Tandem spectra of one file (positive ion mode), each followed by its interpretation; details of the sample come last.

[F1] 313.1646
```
125.0600	100.00 [C7H9O2+]
125.0964	91.36 [C8H13O+]
189.1125	78.56 [C9H17O4+]
97.1014	77.69 [C7H13+]
169.0863	61.52 [C9H13O3+]
97.0650	58.89 [C6H9O+]
151.0394	54.20 [C8H7O3+]
313.1625	41.99 [precursor]
295.1519	30.83
107.0856	28.39 [C8H11+]
99.0442	27.29 [C5H7O2+]
79.0545	26.90 [C6H7+]
81.0703	24.22 [C6H9+]
83.0857	22.99 [C6H11+]
```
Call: Ion formula C16H25O6+; adduct and structure open. Confidence 0.98. Retention 3.8 min.

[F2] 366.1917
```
366.1924	100.00 [precursor]
172.1335	36.35 [C9H18NO2+]
165.0550	24.44 [C9H9O3+]
154.1229	20.95 [C9H16NO+]
167.0706	18.60 [C9H11O3+]
194.0816	15.10 [C10H12NO3+]
149.0601	13.32 [C9H9O2+]
135.0443	12.51 [C8H7O2+]
163.0393	10.93 [C9H7O3+]
177.0549	8.05 [C10H9O3+]
336.1816	8.01 [C18H26NO5+ (CH2O lost)]
107.0493	7.73 [C7H7O+]
195.0654	7.05 [C10H11O4+]
137.0600	6.54 [C8H9O2+]
```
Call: Tentative composition C19H28NO6+. Confidence 0.63. Retention 3.8 min.

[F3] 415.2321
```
125.0963	100.00 [C8H13O+]
97.1014	88.13 [C7H13+]
189.1125	56.88 [C9H17O4+]
69.0340	34.62 [C4H5O+]
83.0858	32.74 [C6H11+]
107.0857	25.02 [C8H11+]
415.2337	24.90 [precursor]
227.1278	22.77 [C12H19O4+]
55.0548	20.83 [C4H7+]
396.2744	19.09
81.0702	12.81 [C6H9+]
67.0546	12.32 [C5H7+]
135.0807	11.39 [C9H11O+]
171.1021	11.33 [C9H15O3+]
```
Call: Ion formula C21H35O8+; adduct and structure open. Confidence 0.94. Retention 3.8 min.

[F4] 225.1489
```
155.1070	100.00 [C9H15O2+ (C4H6O lost)]
85.0650	85.84 [C5H9O+]
225.1489	71.04 [precursor]
123.0807	39.23 [C8H11O+]
71.0495	25.76 [C4H7O+]
140.0834	21.64
207.1374	20.52 [C13H19O2+ (H2O lost)]
107.0858	14.28 [C8H11+]
95.0857	13.62 [C7H11+]
149.0964	9.80 [C10H13O+ (C3H8O2 lost)]
147.1171	7.50 [C11H15+ (C2H6O3 lost)]
175.1116	6.79 [C12H15O+ (CH6O2 lost)]
133.1016	6.27 [C10H13+ (C3H8O3 lost)]
69.0339	6.18 [C4H5O+]
```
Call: Ion formula C13H21O3+; adduct and structure open. Confidence 1.00. Retention 3.8 min.

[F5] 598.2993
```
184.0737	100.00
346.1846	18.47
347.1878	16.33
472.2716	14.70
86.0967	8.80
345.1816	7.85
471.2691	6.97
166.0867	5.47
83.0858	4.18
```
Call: Unknown. Retention 3.9 min.

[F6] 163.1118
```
105.0337	100.00 [C7H5O+ (C4H10 lost)]
163.1120	95.36 [precursor]
145.1015	54.35 [C11H13+ (H2O lost)]
93.0701	40.75 [C7H9+ (C4H6O lost)]
107.0857	36.50 [C8H11+ (C3H4O lost)]
79.0545	27.61 [C6H7+ (C5H8O lost)]
135.1170	27.54 [C10H15+ (CO lost)]
117.0701	25.44 [C9H9+ (C2H6O lost)]
119.0857	16.89 [C9H11+ (C2H4O lost)]
105.0701	16.56 [C8H9+ (C3H6O lost)]
107.0493	15.38 [C7H7O+ (C4H8 lost)]
121.0650	15.30 [C8H9O+ (C3H6 lost)]
91.0544	13.51 [C7H7+ (C4H8O lost)]
81.0702	12.61 [C6H9+ (C5H6O lost)]
```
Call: Ion formula C11H15O+; adduct and structure open. Confidence 1.00. Retention 3.9 min.

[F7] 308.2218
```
290.2116	100.00 [C18H28NO2+ (H2O lost)]
308.2220	13.31 [precursor]
272.2011	12.82 [C18H26NO+ (2 H2O lost)]
291.2155	8.11
```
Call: Ion formula C18H30NO3+; adduct and structure open. Confidence 0.99. Retention 3.9 min.
Ranked candidates for C18H29NO3 [M+H]+: 1-hydroxy-12-(5-hydroxy-6-methylpyridin-2-yl)dodecan-6-one, Cc1nc(CCCCCCC(=O)CCCCCO)ccc1O: 0.07 | O=C(O)CC1(CN2CC3(CCCCC3)CC2=O)CCCCC1: 0.05 | CC(=O)CCCCCCCCCCc1nc(CO)ccc1O (in silico): 0.03 | something else: 0.85

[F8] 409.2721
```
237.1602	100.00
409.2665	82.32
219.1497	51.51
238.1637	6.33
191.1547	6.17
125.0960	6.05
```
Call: No annotation. Retention 3.9 min.

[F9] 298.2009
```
298.2015	100.00 [precursor]
109.0650	34.38 [C7H9O+]
172.1335	31.67 [C9H18NO2+]
154.1229	27.44 [C9H16NO+]
99.0806	14.39 [C6H11O+]
280.1910	13.66 [C16H26NO3+ (H2O lost)]
222.1492	11.49 [C13H20NO2+ (C3H8O2 lost)]
126.0916	10.52 [C7H12NO+]
109.1014	9.97 [C8H13+]
127.0756	8.49 [C7H11O2+]
180.1386	6.14 [C11H18NO+]
240.1598	5.88 [C13H22NO3+ (C3H6O lost)]
198.1491	5.82 [C11H20NO2+]
81.0701	5.35 [C6H9+]
```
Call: Ion formula C16H28NO4+; adduct and structure open. Confidence 1.00. Retention 3.9 min.

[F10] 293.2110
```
125.0963	100.00 [C8H13O+]
293.2118	82.56 [precursor]
127.1119	71.51 [C8H15O+]
149.0965	54.17 [C10H13O+]
275.2005	47.10 [C18H27O2+ (H2O lost)]
189.1277	45.45 [C13H17O+]
123.0807	45.29 [C8H11O+]
71.0496	40.95 [C4H7O+]
107.0857	38.60 [C8H11+]
168.1023	37.73
155.1071	36.54 [C9H15O2+]
151.1120	33.26 [C10H15O+]
99.0443	30.74 [C5H7O2+]
95.0857	29.85 [C7H11+]
```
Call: Ion formula C18H29O3+; adduct and structure open. Likely class: Fatty Acyls. Confidence 1.00. Retention 3.9 min.

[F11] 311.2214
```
125.0963	100.00 [C8H13O+]
140.1070	19.46
127.1120	18.97 [C8H15O+]
107.0856	18.46 [C8H11+]
69.0339	17.03 [C4H5O+]
99.0807	17.00 [C6H11O+]
123.0806	16.25 [C8H11O+]
109.1013	15.27 [C8H13+]
95.0857	15.06 [C7H11+]
155.1069	13.87 [C9H15O2+]
181.1228	13.76 [C11H17O2+]
275.2006	13.02 [C18H27O2+ (2 H2O lost)]
292.2191	12.94
99.0441	12.78 [C5H7O2+]
```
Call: Ion formula C18H31O4+; adduct and structure open. Confidence 1.00. Retention 3.9 min.

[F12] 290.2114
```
290.2114	100.00 [precursor]
205.1227	15.89 [C13H17O2+ (C5H11N lost)]
187.1120	12.48 [C13H15O+]
145.1012	11.08 [C11H13+]
273.1851	10.72 [C18H25O2+ (NH3 lost)]
163.1121	10.58 [C11H15O+]
135.0806	10.52 [C9H11O+]
272.2011	10.03 [C18H26NO+ (H2O lost)]
123.0806	9.97 [C8H11O+]
125.0962	9.63 [C8H13O+]
93.0698	9.44 [C7H9+]
109.0651	9.42 [C7H9O+]
95.0857	9.34 [C7H11+]
149.0966	9.31 [C10H13O+]
```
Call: Ion formula C18H28NO2+; adduct and structure open. Confidence 1.00. Retention 3.9 min.

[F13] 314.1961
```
314.1971	100.00 [precursor]
124.0760	84.23 [C7H10NO+]
296.2220	51.90
142.0866	40.26 [C7H12NO2+]
95.0858	39.60 [C7H11+]
172.1333	38.45 [C9H18NO2+]
125.0963	37.72 [C8H13O+]
152.0708	36.82 [C8H10NO2+]
169.0866	36.65 [C9H13O3+]
107.0858	35.06 [C8H11+]
278.1762	31.81 [C16H24NO3+ (2 H2O lost)]
97.0650	29.30 [C6H9O+]
109.1014	29.08 [C8H13+]
81.0703	28.10 [C6H9+]
```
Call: Ion formula C16H28NO5+; adduct and structure open. Confidence 0.97. Retention 3.9 min.

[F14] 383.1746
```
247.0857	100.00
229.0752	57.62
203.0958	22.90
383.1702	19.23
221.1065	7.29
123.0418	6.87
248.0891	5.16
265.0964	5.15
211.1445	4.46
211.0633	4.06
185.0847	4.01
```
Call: Not annotated. Retention 4.0 min.

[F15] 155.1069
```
95.0857	100.00 [C7H11+ (C2H4O2 lost)]
67.0546	43.92 [C5H7+ (C4H8O2 lost)]
71.0859	43.75 [C5H11+ (C4H4O2 lost)]
109.1013	42.72 [C8H13+ (CH2O2 lost)]
113.9638	35.60
71.0495	33.89 [C4H7O+ (C5H8O lost)]
85.0286	33.42 [C4H5O2+ (C5H10 lost)]
95.0493	26.07 [C6H7O+ (C3H8O lost)]
55.0548	23.47 [C4H7+]
72.9375	22.62
99.0806	20.95 [C6H11O+ (C3H4O lost)]
93.0701	18.87 [C7H9+ (C2H6O2 lost)]
131.9744	17.03
127.1119	16.75 [C8H15O+ (CO lost)]
```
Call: Ion formula C9H15O2+; adduct and structure open. Confidence 1.00. May be an in-source fragment of F10. Retention 4.0 min.

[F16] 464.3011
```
464.3025	100.00 [precursor]
446.2908	19.81 [C26H40NO5+ (H2O lost)]
428.2795	3.79 [C26H38NO4+ (2 H2O lost)]
447.2941	3.03
125.0966	2.66 [C8H13O+]
251.1268	2.60
349.1640	2.48 [C19H25O6+]
93.0702	2.39 [C7H9+]
292.1911	1.79 [C17H26NO3+]
149.0959	1.76 [C10H13O+]
307.1521	1.75
95.0857	1.68 [C7H11+]
107.0857	1.02 [C8H11+]
446.2367	1.01
```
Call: Ion formula C26H42NO6+; adduct and structure open. Confidence 0.93. Retention 4.0 min.

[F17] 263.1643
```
127.1120	100.00 [C8H15O+]
263.1639	57.23 [precursor]
155.1068	53.86 [C9H15O2+]
139.0369	47.12
71.0496	41.31 [C4H7O+]
245.1544	38.43 [C16H21O2+ (H2O lost)]
177.0917	32.15 [C11H13O2+ (C5H10O lost)]
107.0856	26.51 [C8H11+]
135.0804	25.54 [C9H11O+]
159.0812	23.69 [C11H11O+]
93.0701	21.33 [C7H9+]
109.0650	21.09 [C7H9O+]
95.0856	20.70 [C7H11+]
175.1119	20.48 [C12H15O+ (C4H8O2 lost)]
```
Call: Ion formula C16H23O3+; adduct and structure open. Confidence 1.00. Retention 4.0 min.

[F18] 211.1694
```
107.0857	100.00 [C8H11+]
71.0495	46.14 [C4H7O+]
105.0701	40.04 [C8H9+]
125.0963	39.99 [C8H13O+ (C5H10O lost)]
175.1483	37.38 [C13H19+ (2 H2O lost)]
135.1168	31.27 [C10H15+ (C3H8O2 lost)]
153.0914	24.58 [C9H13O2+ (C4H10 lost)]
99.0443	24.46 [C5H7O2+]
133.1014	23.69 [C10H13+ (C3H10O2 lost)]
81.0701	22.68 [C6H9+]
95.0857	21.63 [C7H11+]
119.0858	18.30
93.0702	16.11 [C7H9+]
193.1590	15.09 [C13H21O+ (H2O lost)]
```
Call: Ion formula C13H23O2+; adduct and structure open. Confidence 1.00. Retention 4.0 min.

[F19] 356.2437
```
338.2329	100.00 [C19H32NO4+ (H2O lost)]
296.2222	75.54 [C17H30NO3+ (C2H4O2 lost)]
356.2444	74.27 [precursor]
184.1335	71.88 [C10H18NO2+]
95.0857	45.43 [C7H11+]
166.1230	38.13 [C10H16NO+]
184.0977	32.42 [C9H14NO3+]
202.1440	26.78 [C10H20NO3+]
254.1386	25.59 [C13H20NO4+]
93.0702	24.18 [C7H9+]
137.0963	22.35 [C9H13O+]
278.2121	21.12 [C17H28NO2+ (C2H6O3 lost)]
109.1015	19.90 [C8H13+]
107.0858	19.86 [C8H11+]
```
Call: Tentative composition C19H34NO5+. Confidence 0.81. Retention 4.0 min.

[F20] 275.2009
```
189.1278	100.00 [C13H17O+ (C5H10O lost)]
275.2011	62.74 [precursor]
257.1906	17.63 [C18H25O+ (H2O lost)]
147.1171	16.46 [C11H15+]
119.0859	16.00 [C9H11+]
217.1592	13.23 [C15H21O+ (C3H6O lost)]
145.1014	12.61 [C11H13+]
107.0857	12.57 [C8H11+]
131.0858	12.50 [C10H11+]
171.1170	12.43 [C13H15+]
161.0601	11.84 [C10H9O2+]
105.0700	11.65 [C8H9+]
135.0809	11.09 [C9H11O+]
177.1280	10.69 [C12H17O+ (C6H10O lost)]
```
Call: Ion formula C18H27O2+; adduct and structure open. Confidence 1.00. Retention 4.0 min.

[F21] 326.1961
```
326.1971	100.00 [precursor]
308.1862	37.48 [C17H26NO4+ (H2O lost)]
183.1022	22.02 [C10H15O3+]
210.1493	20.74 [C12H20NO2+]
99.0444	18.63 [C5H7O2+]
194.1177	18.58 [C11H16NO2+]
123.0806	17.30 [C8H11O+]
95.0856	16.13 [C7H11+]
155.1071	15.15 [C9H15O2+]
154.1229	12.29 [C9H16NO+]
196.1336	11.91 [C11H18NO2+]
113.0601	10.93 [C6H9O2+]
109.1013	10.72 [C8H13+]
137.0963	9.95 [C9H13O+]
```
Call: Tentative composition C17H28NO5+. Confidence 0.87. Retention 4.0 min.

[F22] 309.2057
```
309.2054	100.00 [precursor]
83.0495	63.95 [C5H7O+]
291.1966	56.62 [C18H27O3+ (H2O lost)]
93.0700	46.35 [C7H9+]
99.0443	40.84 [C5H7O2+]
163.1116	38.95 [C11H15O+]
290.2122	38.56
125.0963	37.99 [C8H13O+]
107.0858	37.25 [C8H11+]
183.1214	36.32
109.0650	35.09 [C7H9O+]
123.0809	33.89 [C8H11O+]
121.1015	33.26 [C9H13+]
205.1231	29.45 [C13H17O2+]
```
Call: Ion formula C18H29O4+; adduct and structure open. Confidence 0.99. Retention 4.1 min.

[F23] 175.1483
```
175.1485	100.00 [precursor]
133.1014	54.93 [C10H13+ (C3H6 lost)]
119.0858	45.19 [C9H11+ (C4H8 lost)]
105.0701	16.22 [C8H9+ (C5H10 lost)]
147.1171	13.31 [C11H15+ (C2H4 lost)]
81.0702	11.69 [C6H9+ (C7H10 lost)]
95.0857	8.84 [C7H11+ (C6H8 lost)]
69.0703	5.57 [C5H9+]
107.0857	5.43 [C8H11+ (C5H8 lost)]
91.0544	4.36 [C7H7+ (C6H12 lost)]
93.0701	4.21 [C7H9+ (C6H10 lost)]
134.1047	2.91
55.0548	2.66 [C4H7+]
131.0858	2.47 [C10H11+ (C3H8 lost)]
```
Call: Ion formula C13H19+; adduct and structure open. Confidence 1.00. Retention 4.1 min.
Ranked candidates for C13H20O [M+H-H2O]+: 2,5,5-trimethyl-1,3,6,7-tetrahydronaphthalen-2-ol, CC1(O)CC=C2C(=CCCC2(C)C)C1: 0.12 | CC1=CC2=CC(O)CC(C)(C)C2CC1 (in silico): 0.03 | something else: 0.85

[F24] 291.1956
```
291.1960	100.00 [precursor]
163.1120	41.54 [C11H15O+]
273.1855	36.07 [C18H25O2+ (H2O lost)]
83.0494	33.71 [C5H7O+]
149.0963	33.60 [C10H13O+]
205.1225	29.26 [C13H17O2+ (C5H10O lost)]
81.0701	25.65 [C6H9+]
107.0858	24.97 [C8H11+]
119.0858	23.82 [C9H11+]
109.0650	23.65 [C7H9O+]
123.0805	22.42 [C8H11O+]
93.0701	21.96 [C7H9+]
135.0804	20.42 [C9H11O+]
145.1014	18.12 [C11H13+]
```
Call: Ion formula C18H27O3+; adduct and structure open. Confidence 1.00. Possibly an in-source product of F22. Retention 4.1 min.

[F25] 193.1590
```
135.1170	100.00 [C10H15+ (C3H6O lost)]
193.1590	99.95 [precursor]
175.1484	70.36 [C13H19+ (H2O lost)]
133.1014	49.95 [C10H13+ (C3H8O lost)]
107.0857	35.91 [C8H11+ (C5H10O lost)]
119.0857	25.66 [C9H11+ (C4H10O lost)]
137.0963	23.03 [C9H13O+ (C4H8 lost)]
123.0806	19.10 [C8H11O+ (C5H10 lost)]
93.0700	16.86 [C7H9+]
105.0700	13.71 [C8H9+ (C5H12O lost)]
95.0856	11.27 [C7H11+ (C6H10O lost)]
121.1014	10.27 [C9H13+ (C4H8O lost)]
81.0702	9.97 [C6H9+]
147.1171	9.86 [C11H15+ (C2H6O lost)]
```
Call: Ion formula C13H21O+; adduct and structure open. Confidence 1.00. Retention 4.1 min.

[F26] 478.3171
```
478.3177	100.00 [precursor]
460.3071	18.30 [C27H42NO5+ (H2O lost)]
442.2956	3.54 [C27H40NO4+ (2 H2O lost)]
461.3120	2.52
125.0965	1.16 [C8H13O+]
107.0858	1.00 [C8H11+]
432.3120	0.73 [C26H42NO4+ (CH2O2 lost)]
```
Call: Tentative composition C27H44NO6+. Confidence 0.70. Retention 4.2 min.

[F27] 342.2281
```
170.1179	100.00 [C9H16NO2+]
152.1073	27.29 [C9H14NO+]
111.0806	19.75 [C7H11O+]
124.1123	10.63 [C8H14N+]
342.2281	10.61 [precursor]
153.0910	9.83 [C9H13O2+]
100.0758	9.31 [C5H10NO+]
171.1207	8.40
71.0494	7.90 [C4H7O+]
93.0705	7.79 [C7H9+]
95.0858	7.68 [C7H11+]
81.0701	7.64 [C6H9+]
97.0649	7.51 [C6H9O+]
324.2164	7.21 [C18H30NO4+ (H2O lost)]
```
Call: C18H32NO5+; most likely C18H31NO5 as [M+H]+. No structure assigned. Confidence 0.74. Retention 4.2 min.

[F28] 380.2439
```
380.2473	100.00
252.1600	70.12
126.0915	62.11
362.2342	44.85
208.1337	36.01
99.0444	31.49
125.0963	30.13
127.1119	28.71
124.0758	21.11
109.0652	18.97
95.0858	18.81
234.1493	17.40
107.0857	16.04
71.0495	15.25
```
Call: No annotation. Retention 4.2 min.

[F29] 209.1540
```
151.1121	100.00 [C10H15O+ (C3H6O lost)]
123.0807	80.86 [C8H11O+ (C5H10O lost)]
209.1534	74.56 [precursor]
149.0601	57.03
107.0857	49.05 [C8H11+]
93.0701	48.14 [C7H9+]
121.0649	47.85 [C8H9O+ (C5H12O lost)]
71.0496	44.48 [C4H7O+]
149.0965	43.07 [C10H13O+ (C3H8O lost)]
133.1013	42.63 [C10H13+ (C3H8O2 lost)]
125.0599	42.02 [C7H9O2+ (C6H12 lost)]
95.0858	36.94 [C7H11+]
121.1013	35.67 [C9H13+ (C4H8O2 lost)]
99.0443	34.40 [C5H7O2+]
```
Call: Ion formula C13H21O2+; adduct and structure open. Confidence 1.00. Retention 4.2 min.

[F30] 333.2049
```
333.2052	100.00 [precursor]
189.1278	22.09 [C13H17O+]
315.1967	13.34 [C20H27O3+ (H2O lost)]
171.1167	9.74 [C13H15+]
123.0806	9.70 [C8H11O+]
99.0443	8.70 [C5H7O2+]
107.0857	7.87 [C8H11+]
183.1022	7.81 [C10H15O3+]
135.0806	7.67 [C9H11O+]
93.0699	7.50 [C7H9+]
105.0700	7.11 [C8H9+]
145.1015	6.96 [C11H13+]
133.1013	6.83 [C10H13+]
163.1121	6.60 [C11H15O+]
```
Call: Ion formula C20H29O4+; adduct and structure open. Confidence 1.00. Retention 4.2 min.

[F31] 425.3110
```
59.0497	100.00 [C3H7O+]
117.0913	27.10 [C6H13O2+]
57.0340	6.52 [C3H5O+]
125.0964	4.79
175.1329	4.44 [C9H19O3+]
301.1903	4.35
107.0857	4.34
```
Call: Tentative: PPG (7) (C21H44O8, [M+H]+), C(OC(C)COC(C)COC(C)COC(C)CO)C(C)OCC(C)OCC(C)O, or a close isomer. Belongs to Organic oxygen compounds > Organooxygen compounds. Retention 4.2 min.

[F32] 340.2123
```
167.0707	100.00 [C9H11O3+]
340.2140	72.27 [precursor]
107.0857	34.67 [C8H11+]
95.0859	32.54 [C7H11+]
153.0915	27.29 [C9H13O2+]
99.0442	26.68 [C5H7O2+]
168.0742	25.81
322.2029	25.68 [C18H28NO4+ (H2O lost)]
125.0966	25.10 [C8H13O+]
97.1014	24.34 [C7H13+]
93.0701	23.67 [C7H9+]
109.0651	23.58 [C7H9O+]
168.1026	22.64 [C9H14NO2+]
172.1339	22.58 [C9H18NO2+]
```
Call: Ion formula C18H30NO5+; adduct and structure open. Confidence 0.94. Retention 4.2 min.

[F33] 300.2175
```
184.1337	100.00 [C10H18NO2+]
300.2170	98.97 [precursor]
186.1130	98.88 [C9H16NO3+]
138.1281	71.63 [C9H16N+]
140.1073	69.97 [C8H14NO+]
228.1595	65.58 [C12H22NO3+ (C4H8O lost)]
282.2074	65.09 [C16H28NO3+ (H2O lost)]
95.0856	42.19 [C7H11+]
81.0702	26.12 [C6H9+]
254.2121	24.74 [C15H28NO2+ (CH2O2 lost)]
99.0807	23.79 [C6H11O+]
56.0500	20.12 [C3H6N+]
123.1173	17.96 [C9H15+]
130.1228	17.47 [C7H16NO+]
```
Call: C16H30NO4+; most likely C16H29NO4 as [M+H]+. No structure assigned. Confidence 0.87. Retention 4.2 min.

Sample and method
Organism or sample type: Homo sapiens
MS platform: Q Exactive
Material: feces
Extract: 100% water
Swab type: S3
Method: C18 RP-UHPLC Q Exactive positive
Dataset: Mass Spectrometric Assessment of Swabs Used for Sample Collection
